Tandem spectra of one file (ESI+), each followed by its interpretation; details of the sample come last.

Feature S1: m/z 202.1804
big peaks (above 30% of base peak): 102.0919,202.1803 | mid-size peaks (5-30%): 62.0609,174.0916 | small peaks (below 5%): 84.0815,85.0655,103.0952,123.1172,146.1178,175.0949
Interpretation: C11H23NO2, seen as [M+H]+. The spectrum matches 4-Hydroxy-1-(2-hydroxyethyl)-2,2,6,6-tetramethylpiperidine, CC1(C)CC(O)CC(C)(C)N1CCO (MSI level 2). RT 1.7 min.
Peak formulas, by exact mass: 62.0609 C2H8NO+ (loss of C9H16O); 84.0815 C5H10N+ tetrahydropyridinium (piperidine type); 85.0655 C5H9O+ (loss of C6H15NO); 102.0919 C5H12NO+ (loss of C6H12O); 123.1172 C9H15+ (loss of C2H9NO2); 146.1178 C7H16NO2+ (loss of C4H8); 202.1803 C11H24NO2+ (precursor)

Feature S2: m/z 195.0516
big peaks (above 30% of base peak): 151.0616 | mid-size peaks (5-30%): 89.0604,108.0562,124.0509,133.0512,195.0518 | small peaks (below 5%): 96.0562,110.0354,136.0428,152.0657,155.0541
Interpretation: C7H7N4O3+; most likely C7H6N4O3 as [M+H]+. No structure assigned. Likely class: Imidazopyrimidines. RT 1.7 min.
Peak formulas, by exact mass: 108.0562 C5H6N3+ (loss of C2HNO3); 124.0509 C5H6N3O+ (loss of C2HNO2); 133.0512 C6H5N4+ (loss of CH2O3); 151.0616 C6H7N4O+ (loss of CO2); 195.0518 C7H7N4O3+ (precursor)
Ranked candidates for C7H6N4O3 [M+H]+: Cn1cnc2ncn(C(=O)O)c(=O)c21 (in silico): 0.12; Cn1cnc2c(=O)n(C(=O)O)cnc21 (in silico): 0.04; not listed: 0.84

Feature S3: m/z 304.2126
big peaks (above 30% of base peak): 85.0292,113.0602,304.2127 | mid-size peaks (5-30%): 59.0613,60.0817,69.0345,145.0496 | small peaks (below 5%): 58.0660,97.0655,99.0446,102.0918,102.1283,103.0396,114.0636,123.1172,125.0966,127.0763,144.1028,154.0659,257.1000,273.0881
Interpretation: Fragments are those of a acylcarnitine. Mass fits CAR 8:0;O, C15H29NO5, as [M+H]+. RT 1.7 min.
Peak formulas, by exact mass: 60.0817 C3H10N+; 69.0345 C4H5O+; 85.0292 C4H5O2+; 97.0655 C6H9O+; 99.0446 C5H7O2+; 102.0918 C5H12NO+; 102.1283 C6H16N+; 103.0396 C4H7O3+; 113.0602 C6H9O2+ (loss of C9H21NO3); 145.0496 C6H9O4+ (loss of C9H21NO); 304.2127 C15H30NO5+ (precursor)

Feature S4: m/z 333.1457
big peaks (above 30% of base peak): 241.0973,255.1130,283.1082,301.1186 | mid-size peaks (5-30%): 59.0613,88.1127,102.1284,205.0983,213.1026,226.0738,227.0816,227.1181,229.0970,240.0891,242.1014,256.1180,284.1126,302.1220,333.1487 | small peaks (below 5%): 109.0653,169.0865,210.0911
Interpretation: C17H21N2O5+; most likely C17H20N2O5 as [M+H]+. No structure assigned. RT 1.8 min.
Peak formulas, by exact mass: 59.0613 C2H7N2+; 88.1127 C5H14N+; 109.0653 C7H9O+; 169.0865 C9H13O3+ (loss of C8H8N2O2); 205.0983 C11H13N2O2+ (loss of C6H8O3); 210.0911 C14H12NO+ (loss of C3H9NO4); 213.1026 C13H13N2O+ (loss of C4H8O4); 226.0738 C10H12NO5+ (loss of C7H9N); 227.0816 C13H11N2O2+ (loss of C4H10O3); 227.1181 C14H15N2O+ (loss of C3H6O4); 229.0970 C13H13N2O2+ (loss of C4H8O3); 240.0891 C11H14NO5+ (loss of C6H7N); 241.0973 C14H13N2O2+ (loss of C3H8O3); 255.1130 C15H15N2O2+ (loss of C2H6O3); 283.1082 C16H15N2O3+ (loss of CH6O2); 301.1186 C16H17N2O4+ (loss of CH4O); 333.1487 C17H21N2O5+ (precursor)

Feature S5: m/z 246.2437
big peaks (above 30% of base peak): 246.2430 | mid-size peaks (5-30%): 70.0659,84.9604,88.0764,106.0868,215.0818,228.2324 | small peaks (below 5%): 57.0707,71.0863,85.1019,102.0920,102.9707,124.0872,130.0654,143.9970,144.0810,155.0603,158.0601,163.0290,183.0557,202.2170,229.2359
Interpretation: Ion formula C14H32NO2+; adduct and structure open. RT 2.0 min.
Peak formulas, by exact mass: 57.0707 C4H9+ (loss of C10H23NO2); 71.0863 C5H11+ (loss of C9H21NO2); 85.1019 C6H13+ (loss of C8H19NO2); 202.2170 C12H28NO+ (loss of C2H4O); 228.2324 C14H30NO+ (loss of H2O); 246.2430 C14H32NO2+ (precursor)

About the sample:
Source: Homo sapiens
Instrument: Q-Exactive
Study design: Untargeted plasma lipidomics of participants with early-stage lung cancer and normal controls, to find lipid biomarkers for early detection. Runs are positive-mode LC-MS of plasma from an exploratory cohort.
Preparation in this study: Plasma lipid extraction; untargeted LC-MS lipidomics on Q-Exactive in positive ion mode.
Clinical group: normal control
Material: plasma
Method: positive mode LC-MS, Q-Exactive
Dataset: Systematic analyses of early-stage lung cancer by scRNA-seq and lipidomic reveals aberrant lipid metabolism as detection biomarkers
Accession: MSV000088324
